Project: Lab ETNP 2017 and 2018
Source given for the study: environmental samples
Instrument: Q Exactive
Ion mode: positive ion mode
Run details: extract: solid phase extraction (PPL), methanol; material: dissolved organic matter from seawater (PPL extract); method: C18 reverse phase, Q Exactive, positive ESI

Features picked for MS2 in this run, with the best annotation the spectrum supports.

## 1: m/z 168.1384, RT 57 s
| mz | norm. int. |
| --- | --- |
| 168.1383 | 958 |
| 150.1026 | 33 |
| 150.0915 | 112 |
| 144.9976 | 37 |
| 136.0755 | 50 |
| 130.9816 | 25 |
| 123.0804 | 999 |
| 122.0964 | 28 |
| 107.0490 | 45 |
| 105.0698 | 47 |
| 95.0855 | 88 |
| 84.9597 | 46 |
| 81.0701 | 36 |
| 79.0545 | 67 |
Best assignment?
The ion is C10H18NO+.
Assigned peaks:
168.1383: C10H18NO+ (precursor)
123.0804: C8H11O+ loss of C2H7N
105.0698: C8H9+ loss of C2H9NO
95.0855: C7H11+ loss of C3H7NO
79.0545: C6H7+ loss of C4H11NO

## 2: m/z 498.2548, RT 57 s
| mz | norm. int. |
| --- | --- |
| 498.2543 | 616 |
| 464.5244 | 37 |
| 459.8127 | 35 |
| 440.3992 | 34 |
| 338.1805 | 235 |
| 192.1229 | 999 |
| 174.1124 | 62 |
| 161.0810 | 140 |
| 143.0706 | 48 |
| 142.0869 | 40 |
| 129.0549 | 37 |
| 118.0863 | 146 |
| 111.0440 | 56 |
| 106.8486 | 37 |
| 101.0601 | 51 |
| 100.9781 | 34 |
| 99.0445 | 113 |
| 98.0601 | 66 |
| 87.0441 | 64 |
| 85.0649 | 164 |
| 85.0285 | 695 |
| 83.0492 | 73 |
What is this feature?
C21H40NO12+; most likely C21H39NO12 as [M+H]+. No structure assigned.
Assigned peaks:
498.2543: C21H40NO12+ (precursor)
338.1805: C14H28NO8+
192.1229: C8H18NO4+
174.1124: C8H16NO3+
161.0810: C7H13O4+
143.0706: C7H11O3+
118.0863: C5H12NO2+
111.0440: C6H7O2+
101.0601: C5H9O2+
99.0445: C5H7O2+
98.0601: C5H8NO+
87.0441: C4H7O2+
85.0649: C5H9O+
85.0285: C4H5O2+
83.0492: C5H7O+

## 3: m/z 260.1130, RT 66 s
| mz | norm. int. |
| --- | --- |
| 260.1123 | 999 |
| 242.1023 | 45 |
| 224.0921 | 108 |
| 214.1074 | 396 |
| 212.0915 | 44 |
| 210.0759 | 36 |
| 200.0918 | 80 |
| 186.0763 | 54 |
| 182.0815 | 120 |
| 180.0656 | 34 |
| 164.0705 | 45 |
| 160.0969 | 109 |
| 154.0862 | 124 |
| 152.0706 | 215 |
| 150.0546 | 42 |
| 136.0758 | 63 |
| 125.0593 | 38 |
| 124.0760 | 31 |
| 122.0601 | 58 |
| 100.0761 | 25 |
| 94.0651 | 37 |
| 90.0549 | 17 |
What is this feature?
C11H18NO6+; most likely C11H17NO6 as [M+H]+. No structure assigned.
Assigned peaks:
260.1123: C11H18NO6+ (precursor)
242.1023: C11H16NO5+ loss of H2O
224.0921: C11H14NO4+ loss of 2 H2O
214.1074: C10H16NO4+ loss of CH2O2
212.0915: C10H14NO4+ loss of CH4O2
210.0759: C10H12NO4+ loss of CH6O2
200.0918: C9H14NO4+ loss of C2H4O2
186.0763: C8H12NO4+ loss of C3H6O2
182.0815: C9H12NO3+ loss of C2H6O3
180.0656: C9H10NO3+ loss of C2H8O3
164.0705: C9H10NO2+ loss of C2H8O4
160.0969: C7H14NO3+
154.0862: C8H12NO2+
152.0706: C8H10NO2+
150.0546: C8H8NO2+
136.0758: C8H10NO+
125.0593: C7H9O2+
124.0760: C7H10NO+
122.0601: C7H8NO+
100.0761: C5H10NO+
94.0651: C6H8N+
90.0549: C3H8NO2+

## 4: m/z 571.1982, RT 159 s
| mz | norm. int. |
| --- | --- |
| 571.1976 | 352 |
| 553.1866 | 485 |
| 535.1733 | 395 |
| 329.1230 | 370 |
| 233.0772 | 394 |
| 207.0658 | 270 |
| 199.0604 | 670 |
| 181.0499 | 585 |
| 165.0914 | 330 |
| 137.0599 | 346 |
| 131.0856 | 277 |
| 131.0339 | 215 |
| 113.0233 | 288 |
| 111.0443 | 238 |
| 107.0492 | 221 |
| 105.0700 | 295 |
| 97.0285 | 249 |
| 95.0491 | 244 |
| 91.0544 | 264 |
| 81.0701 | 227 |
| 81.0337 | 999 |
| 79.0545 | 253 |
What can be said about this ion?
Formula only (level 4): ion C21H35N2O16+; adduct uncertain.
Assigned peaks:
571.1976: C21H35N2O16+ (precursor)
553.1866: C21H33N2O15+ loss of H2O
329.1230: C15H21O8+
233.0772: C8H13N2O6+
207.0658: C11H11O4+
199.0604: C9H11O5+
181.0499: C9H9O4+
165.0914: C10H13O2+
137.0599: C8H9O2+
131.0856: C10H11+
131.0339: C5H7O4+
113.0233: C5H5O3+
111.0443: C6H7O2+
107.0492: C7H7O+
105.0700: C8H9+
97.0285: C5H5O2+
95.0491: C6H7O+
91.0544: C7H7+
81.0701: C6H9+
81.0337: C5H5O+
79.0545: C6H7+

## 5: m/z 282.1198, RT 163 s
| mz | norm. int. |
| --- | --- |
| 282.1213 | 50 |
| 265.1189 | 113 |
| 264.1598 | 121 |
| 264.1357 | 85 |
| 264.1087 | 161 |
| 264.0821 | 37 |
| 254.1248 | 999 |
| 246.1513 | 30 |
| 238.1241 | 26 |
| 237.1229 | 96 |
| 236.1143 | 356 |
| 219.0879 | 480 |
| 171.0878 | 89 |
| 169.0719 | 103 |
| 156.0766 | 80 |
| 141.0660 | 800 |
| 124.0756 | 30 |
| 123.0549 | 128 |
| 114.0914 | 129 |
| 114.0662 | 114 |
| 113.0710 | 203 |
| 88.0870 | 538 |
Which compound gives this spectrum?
C11H16N5O4+; most likely C11H15N5O4 as [M+H]+. No structure assigned.
Assigned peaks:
282.1213: C11H16N5O4+ (precursor)
264.1087: C11H14N5O3+ loss of H2O
254.1248: C10H16N5O3+ loss of CO
236.1143: C10H14N5O2+ loss of CH2O2
219.0879: C10H11N4O2+ loss of CH5NO2
171.0878: C6H11N4O2+
169.0719: C6H9N4O2+
156.0766: C6H10N3O2+
141.0660: C6H9N2O2+
123.0549: C6H7N2O+
114.0914: C6H12NO+
114.0662: C4H8N3O+
113.0710: C5H9N2O+
88.0870: C3H10N3+

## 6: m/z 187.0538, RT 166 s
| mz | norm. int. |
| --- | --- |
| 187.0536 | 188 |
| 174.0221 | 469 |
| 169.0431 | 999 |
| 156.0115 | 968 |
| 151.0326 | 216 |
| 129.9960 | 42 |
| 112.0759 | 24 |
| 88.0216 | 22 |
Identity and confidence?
C7H11N2O2S+; most likely C7H10N2O2S as [M+H]+. No structure assigned. Likely class: Azoles.
Assigned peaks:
187.0536: C7H11N2O2S+ (precursor)
169.0431: C7H9N2OS+ loss of H2O
156.0115: C6H6NO2S+ loss of CH5N
151.0326: C7H7N2S+ loss of 2 H2O
129.9960: C4H4NO2S+ loss of C3H7N
Ranked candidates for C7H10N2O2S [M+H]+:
2-(1-hydroxyethyl)-N-methyl-1,3-thiazole-4-carboxamide, CNC(=O)c1csc(C(C)O)n1, p=0.47
none of these, p=0.53

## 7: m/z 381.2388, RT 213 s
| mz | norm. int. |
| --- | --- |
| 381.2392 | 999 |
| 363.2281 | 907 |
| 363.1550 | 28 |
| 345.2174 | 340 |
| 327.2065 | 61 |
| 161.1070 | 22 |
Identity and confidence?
The ion is C20H33N2O5+.
Assigned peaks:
381.2392: C20H33N2O5+ (precursor)
363.2281: C20H31N2O4+ loss of H2O
345.2174: C20H29N2O3+ loss of 2 H2O
327.2065: C20H27N2O2+ loss of 3 H2O

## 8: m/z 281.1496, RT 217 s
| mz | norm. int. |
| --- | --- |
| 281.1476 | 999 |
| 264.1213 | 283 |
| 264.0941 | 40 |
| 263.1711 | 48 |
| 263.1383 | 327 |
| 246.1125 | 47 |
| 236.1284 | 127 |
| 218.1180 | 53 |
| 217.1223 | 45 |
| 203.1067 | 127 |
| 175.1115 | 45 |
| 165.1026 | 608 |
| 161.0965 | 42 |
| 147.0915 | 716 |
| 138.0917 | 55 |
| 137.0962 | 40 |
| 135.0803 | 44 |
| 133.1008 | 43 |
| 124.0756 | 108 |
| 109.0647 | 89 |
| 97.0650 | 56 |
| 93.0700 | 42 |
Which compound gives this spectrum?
Unknown.

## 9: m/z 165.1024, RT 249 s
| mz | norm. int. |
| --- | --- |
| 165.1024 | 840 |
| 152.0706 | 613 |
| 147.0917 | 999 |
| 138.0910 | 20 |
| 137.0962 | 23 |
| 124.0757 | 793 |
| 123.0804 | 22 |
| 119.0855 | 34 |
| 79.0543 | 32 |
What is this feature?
The ion is C9H13N2O+.
Assigned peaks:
165.1024: C9H13N2O+ (precursor)
147.0917: C9H11N2+ loss of H2O
124.0757: C7H10NO+ loss of C2H3N

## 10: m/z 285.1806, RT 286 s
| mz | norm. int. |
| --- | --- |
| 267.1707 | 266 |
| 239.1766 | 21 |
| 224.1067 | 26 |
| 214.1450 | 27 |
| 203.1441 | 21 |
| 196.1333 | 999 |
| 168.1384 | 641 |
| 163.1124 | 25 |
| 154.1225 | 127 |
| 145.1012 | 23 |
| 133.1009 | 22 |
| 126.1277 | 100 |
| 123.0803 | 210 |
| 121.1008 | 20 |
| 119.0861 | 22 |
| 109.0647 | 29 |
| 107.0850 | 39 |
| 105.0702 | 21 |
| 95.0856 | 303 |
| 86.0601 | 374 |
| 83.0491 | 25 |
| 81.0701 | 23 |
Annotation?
C14H25N2O4+; most likely C14H24N2O4 as [M+H]+. No structure assigned.
Assigned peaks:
267.1707: C14H23N2O3+ loss of H2O
196.1333: C11H18NO2+ loss of C3H7NO2
168.1384: C10H18NO+
154.1225: C9H16NO+
126.1277: C8H16N+
123.0803: C8H11O+
95.0856: C7H11+
86.0601: C4H8NO+

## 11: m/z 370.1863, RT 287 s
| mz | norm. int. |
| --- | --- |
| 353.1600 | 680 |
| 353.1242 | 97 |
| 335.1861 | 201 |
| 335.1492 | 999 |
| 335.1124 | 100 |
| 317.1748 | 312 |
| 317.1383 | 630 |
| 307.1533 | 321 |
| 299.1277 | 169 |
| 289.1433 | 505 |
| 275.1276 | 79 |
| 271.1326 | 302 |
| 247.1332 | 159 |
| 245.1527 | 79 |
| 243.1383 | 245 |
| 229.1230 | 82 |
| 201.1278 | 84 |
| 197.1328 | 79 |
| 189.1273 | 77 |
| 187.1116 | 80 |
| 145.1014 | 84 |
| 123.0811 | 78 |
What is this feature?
No confident match or formula.

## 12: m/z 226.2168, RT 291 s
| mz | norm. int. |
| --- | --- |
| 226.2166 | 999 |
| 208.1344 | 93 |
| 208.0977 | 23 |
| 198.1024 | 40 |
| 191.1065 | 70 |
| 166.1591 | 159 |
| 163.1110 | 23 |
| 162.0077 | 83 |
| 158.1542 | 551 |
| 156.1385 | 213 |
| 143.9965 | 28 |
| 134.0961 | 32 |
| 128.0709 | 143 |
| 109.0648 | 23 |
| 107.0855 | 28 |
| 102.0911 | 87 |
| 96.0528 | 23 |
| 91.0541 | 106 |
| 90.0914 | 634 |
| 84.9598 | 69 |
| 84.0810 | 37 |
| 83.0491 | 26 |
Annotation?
The ion is C14H28NO+.
Assigned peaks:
226.2166: C14H28NO+ (precursor)
166.1591: C11H20N+ loss of C3H8O
158.1542: C9H20NO+ loss of C5H8
156.1385: C9H18NO+ loss of C5H10
107.0855: C8H11+
102.0911: C5H12NO+
91.0541: C7H7+
90.0914: C4H12NO+
84.0810: C5H10N+
83.0491: C5H7O+
